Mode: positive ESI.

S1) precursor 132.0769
69.0706; 2
86.0970; 15
87.0555; 3 "C3H7N2O+ (CH3NO lost)"
90.0555; 49 "C3H8NO2+ (CH2N2 lost)"
114.0659; 3 "C4H8N3O+ (H2O lost)"
132.0764; 100 "C4H10N3O2+ (precursor)"
[M+H]+, C4H9N3O2, CN(CC(=O)O)C(=N)N, Creatine [level 2]. Class: Organic acids and derivatives > Carboxylic acids and derivatives. tR 0.4 min.

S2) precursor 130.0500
56.0523; 13
84.0449; 100 "C4H6NO+ (CH2O2 lost)"
130.0487; 87 "C5H8NO3+ (precursor)"
Ion formula C5H8NO3+; adduct and structure open. Possibly formed in the source. Estimated probability 0.91. tR 0.4 min.

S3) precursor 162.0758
56.0515; 25
58.0672; 7
59.0760; 6
60.0824; 4
61.0301; 3
84.0451; 100 "C4H6NO+ (C2H6O3 lost)"
102.0913; 50
103.0377; 5 "C4H7O3+ (C2H5NO lost)"
116.0706; 55 "C5H10NO2+ (CH2O2 lost)"
120.9660; 18
130.0490; 44 "C5H8NO3+ (CH4O lost)"
144.0636; 4
145.0486; 17 "C6H9O4+ (NH3 lost)"
162.0756; 89 "C6H12NO4+ (precursor)"
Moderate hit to Glutamic acid gamma methyl ester, COC(=O)CCC(N)C(=O)O; C6H11NO4 as [M+H]+. The formula is firmer than the structure. tR 0.4 min.

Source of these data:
Organism or sample type: Homo sapiens
Run details: dose: 200 uM; treatment: BSA-oleic acid; medium: delipidated serum DMEM; material: cells; strain: HuH-7_Lok; method: positive mode QTOF; genotype: TM6SF2 wild type overexpression; time: 24 hours
Study: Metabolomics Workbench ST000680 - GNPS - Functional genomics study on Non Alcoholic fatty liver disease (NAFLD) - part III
